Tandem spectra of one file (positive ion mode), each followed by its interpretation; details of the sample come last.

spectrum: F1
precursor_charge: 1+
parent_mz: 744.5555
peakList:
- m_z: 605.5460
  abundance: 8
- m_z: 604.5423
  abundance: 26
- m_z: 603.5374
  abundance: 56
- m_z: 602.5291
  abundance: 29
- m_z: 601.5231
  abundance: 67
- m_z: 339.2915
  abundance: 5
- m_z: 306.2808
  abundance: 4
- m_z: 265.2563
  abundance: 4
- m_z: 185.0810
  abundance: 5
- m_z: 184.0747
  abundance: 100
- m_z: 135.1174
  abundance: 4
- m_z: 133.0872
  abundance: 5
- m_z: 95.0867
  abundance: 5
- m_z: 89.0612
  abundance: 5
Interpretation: The ion is C41H79NO8P+. Likely class: Glycerophospholipids. Confidence 0.99. RT 10.2 min.
Annotated peaks: 603.5374 C39H71O4+ | 601.5231 C39H69O4+ | 339.2915 C21H39O3+ | 265.2563 C18H33O+ | 184.0747 C5H15NO4P+ | 135.1174 C10H15+ | 95.0867 C7H11+

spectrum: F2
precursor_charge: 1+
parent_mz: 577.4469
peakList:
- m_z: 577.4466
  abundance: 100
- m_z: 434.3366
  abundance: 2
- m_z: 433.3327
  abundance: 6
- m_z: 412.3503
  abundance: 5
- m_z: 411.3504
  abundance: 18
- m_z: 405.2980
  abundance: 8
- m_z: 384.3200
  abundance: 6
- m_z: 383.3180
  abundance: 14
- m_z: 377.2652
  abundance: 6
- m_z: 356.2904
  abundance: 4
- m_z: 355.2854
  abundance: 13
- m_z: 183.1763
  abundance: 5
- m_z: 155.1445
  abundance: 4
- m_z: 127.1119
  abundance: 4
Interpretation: Likely formula C33H62O6 ([M+Na]+, ion C33H62NaO6+). Likely class: Glycerolipids. Confidence 1.00. RT 11.7 min.
Annotated peaks: 577.4466 C33H62NaO6+ precursor | 433.3327 C25H46NaO4+ | 411.3504 C25H47O4+ | 405.2980 C23H42NaO4+ | 377.2652 C21H38NaO4+ | 183.1763 C12H23O+ | 155.1445 C10H19O+ | 127.1119 C8H15O+

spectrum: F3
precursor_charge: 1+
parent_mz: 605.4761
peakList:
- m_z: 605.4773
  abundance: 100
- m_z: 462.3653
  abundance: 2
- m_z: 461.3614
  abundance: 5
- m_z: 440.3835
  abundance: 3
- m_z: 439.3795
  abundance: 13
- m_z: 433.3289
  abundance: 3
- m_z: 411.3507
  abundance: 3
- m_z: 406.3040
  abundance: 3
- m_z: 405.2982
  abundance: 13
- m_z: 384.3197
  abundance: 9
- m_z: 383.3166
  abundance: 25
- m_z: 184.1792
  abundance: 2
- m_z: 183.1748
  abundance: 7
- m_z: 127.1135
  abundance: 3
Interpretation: Likely formula C35H66O6 ([M+Na]+, ion C35H66NaO6+). Likely class: Glycerolipids. Confidence 0.99. RT 12.3 min.
Annotated peaks: 605.4773 C35H66NaO6+ precursor | 461.3614 C27H50NaO4+ | 433.3289 C25H46NaO4+ | 411.3507 C25H47O4+ | 405.2982 C23H42NaO4+ | 183.1748 C12H23O+ | 127.1135 C8H15O+

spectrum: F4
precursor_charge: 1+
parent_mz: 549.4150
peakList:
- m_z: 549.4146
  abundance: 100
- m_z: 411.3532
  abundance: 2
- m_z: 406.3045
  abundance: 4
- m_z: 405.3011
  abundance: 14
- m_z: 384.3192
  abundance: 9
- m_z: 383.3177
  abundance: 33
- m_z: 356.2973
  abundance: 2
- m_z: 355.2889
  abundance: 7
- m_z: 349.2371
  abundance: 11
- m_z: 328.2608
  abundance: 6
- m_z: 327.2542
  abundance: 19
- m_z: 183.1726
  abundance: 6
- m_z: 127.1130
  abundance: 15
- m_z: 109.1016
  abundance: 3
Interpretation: Likely formula C31H58O6 ([M+Na]+, ion C31H58NaO6+). Likely class: Glycerolipids. Confidence 1.00. RT 11.2 min.
Annotated peaks: 549.4146 C31H58NaO6+ precursor | 405.3011 C23H42NaO4+ | 355.2889 C21H39O4+ | 349.2371 C19H34NaO4+ | 127.1130 C8H15O+ | 109.1016 C8H13+

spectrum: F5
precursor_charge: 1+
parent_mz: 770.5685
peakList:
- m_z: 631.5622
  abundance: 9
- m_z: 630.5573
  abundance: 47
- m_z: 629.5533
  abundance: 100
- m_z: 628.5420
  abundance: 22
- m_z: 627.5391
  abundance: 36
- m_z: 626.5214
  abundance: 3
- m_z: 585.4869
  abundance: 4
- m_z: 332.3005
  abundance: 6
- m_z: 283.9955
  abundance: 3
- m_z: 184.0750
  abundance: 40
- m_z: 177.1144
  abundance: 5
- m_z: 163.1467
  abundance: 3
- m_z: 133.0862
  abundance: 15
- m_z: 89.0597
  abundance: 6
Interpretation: The ion is C43H81NO8P+. Likely class: Glycerophospholipids. Confidence 1.00. RT 10.0 min.
Annotated peaks: 629.5533 C41H73O4+ | 628.5420 C37H75NO4P+ | 627.5391 C41H71O4+ | 184.0750 C5H15NO4P+

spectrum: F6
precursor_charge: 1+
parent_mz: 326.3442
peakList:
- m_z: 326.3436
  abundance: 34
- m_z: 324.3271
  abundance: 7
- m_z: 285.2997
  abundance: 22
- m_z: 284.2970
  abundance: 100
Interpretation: Likely formula C21H43NO ([M+H]+, ion C21H44NO+). Confidence 0.92. RT 9.8 min.
Annotated peaks: 326.3436 C21H44NO+ precursor | 284.2970 C18H38NO+ (C3H6 lost)
Structure candidates for C21H43NO [M+H]+, most likely first: 8% N-propan-2-yloctadecanamide, CCCCCCCCCCCCCCCCCC(=O)NC(C)C | 5% N-propyloctadecanamide, CCCCCCCCCCCCCCCCCC(=O)NCCC | 87% other

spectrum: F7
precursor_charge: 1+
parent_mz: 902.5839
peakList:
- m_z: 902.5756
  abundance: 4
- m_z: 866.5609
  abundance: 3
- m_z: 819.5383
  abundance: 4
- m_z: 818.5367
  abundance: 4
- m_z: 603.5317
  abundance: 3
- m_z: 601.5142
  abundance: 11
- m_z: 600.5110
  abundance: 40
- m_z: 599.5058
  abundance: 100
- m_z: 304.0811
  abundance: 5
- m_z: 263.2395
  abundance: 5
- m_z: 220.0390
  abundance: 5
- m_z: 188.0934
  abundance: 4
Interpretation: Likely formula C47H84NO13P ([M+H]+, ion C47H85NO13P+). Likely class: Glycerophospholipids. Confidence 0.98. RT 10.2 min.
Annotated peaks: 902.5756 C47H85NO13P+ precursor | 818.5367 C46H77NO9P+ (CH8O4 lost) | 599.5058 C39H67O4+ | 263.2395 C18H31O+ | 188.0934 C8H14NO4+
Structure candidates for C47H84NO13P [M+H]+, most likely first: 22% CCCCCC=CCC=CCCCCCCCC(=O)OCC(COP(=O)(O)OCCNCC1(O)OCC(O)C(O)C1O)OC(=O)CCCCCCCC=CCC=CCCCCC (in silico) | 78% other

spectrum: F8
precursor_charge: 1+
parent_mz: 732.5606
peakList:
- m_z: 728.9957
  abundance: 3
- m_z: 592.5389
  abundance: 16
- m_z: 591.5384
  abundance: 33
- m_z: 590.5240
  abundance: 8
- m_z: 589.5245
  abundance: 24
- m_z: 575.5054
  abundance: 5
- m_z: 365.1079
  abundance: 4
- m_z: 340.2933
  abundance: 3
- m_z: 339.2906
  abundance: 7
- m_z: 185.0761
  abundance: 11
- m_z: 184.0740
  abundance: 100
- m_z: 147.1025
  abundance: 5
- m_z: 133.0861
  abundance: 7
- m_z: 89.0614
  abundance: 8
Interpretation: The ion is C40H79NO8P+. Likely class: Glycerophospholipids. Confidence 0.99. RT 10.0 min.
Annotated peaks: 591.5384 C38H71O4+ | 589.5245 C38H69O4+ | 575.5054 C37H67O4+ | 339.2906 C21H39O3+ | 184.0740 C5H15NO4P+ | 147.1025 C7H15O3+

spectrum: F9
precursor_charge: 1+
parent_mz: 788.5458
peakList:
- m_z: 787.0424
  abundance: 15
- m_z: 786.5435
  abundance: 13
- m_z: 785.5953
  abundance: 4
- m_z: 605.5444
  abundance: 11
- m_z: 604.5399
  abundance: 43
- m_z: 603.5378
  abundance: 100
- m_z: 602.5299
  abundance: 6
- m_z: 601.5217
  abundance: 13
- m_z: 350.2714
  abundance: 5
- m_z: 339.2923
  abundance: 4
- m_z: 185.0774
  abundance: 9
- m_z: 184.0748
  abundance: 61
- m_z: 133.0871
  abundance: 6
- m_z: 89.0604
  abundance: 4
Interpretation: Lipid: PS 36:2 (C42H78NO10P, [M+H]+). RT 10.1 min.
Annotated peaks: 603.5378 C39H71O4+ | 602.5299 C35H73NO4P+ | 601.5217 C39H69O4+ | 350.2714 C21H36NO3+

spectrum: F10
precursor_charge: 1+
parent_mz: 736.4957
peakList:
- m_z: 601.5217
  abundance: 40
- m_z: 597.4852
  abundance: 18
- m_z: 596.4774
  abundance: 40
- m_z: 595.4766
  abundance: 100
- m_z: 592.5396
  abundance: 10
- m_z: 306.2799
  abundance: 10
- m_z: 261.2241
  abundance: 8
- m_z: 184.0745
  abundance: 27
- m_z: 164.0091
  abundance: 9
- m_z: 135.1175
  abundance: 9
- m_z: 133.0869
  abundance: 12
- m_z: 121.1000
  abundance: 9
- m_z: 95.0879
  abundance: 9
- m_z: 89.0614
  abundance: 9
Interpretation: The ion is C41H71NO8P+. Likely class: Glycerophospholipids. Confidence 0.99. RT 9.7 min.
Annotated peaks: 601.5217 C39H69O4+ | 595.4766 C39H63O4+ | 306.2799 C20H36NO+ | 261.2241 C18H29O+ | 184.0745 C5H15NO4P+ | 135.1175 C10H15+

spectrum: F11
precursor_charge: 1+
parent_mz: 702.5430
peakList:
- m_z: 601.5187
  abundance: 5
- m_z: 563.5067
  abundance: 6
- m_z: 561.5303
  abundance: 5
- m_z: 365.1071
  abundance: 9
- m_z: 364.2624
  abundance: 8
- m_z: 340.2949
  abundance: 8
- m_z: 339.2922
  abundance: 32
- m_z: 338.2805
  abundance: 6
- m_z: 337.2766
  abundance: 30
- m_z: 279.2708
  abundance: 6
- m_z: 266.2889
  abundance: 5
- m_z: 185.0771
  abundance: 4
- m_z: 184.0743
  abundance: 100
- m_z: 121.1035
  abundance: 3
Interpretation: The ion is C39H77NO7P+. Likely class: Glycerophospholipids. Confidence 0.96. RT 10.1 min.
Annotated peaks: 601.5187 C39H69O4+ | 563.5067 C36H67O4+ | 561.5303 C37H69O3+ | 339.2922 C21H39O3+ | 337.2766 C21H37O3+ | 279.2708 C19H35O+ | 184.0743 C5H15NO4P+

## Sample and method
Source given for the study: food metagenome
Acquired on: maXis
Extract: ethanol-water
Method: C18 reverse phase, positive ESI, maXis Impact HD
Material: food
Data set: GFOP - Food - Plate1-26;28
Accession: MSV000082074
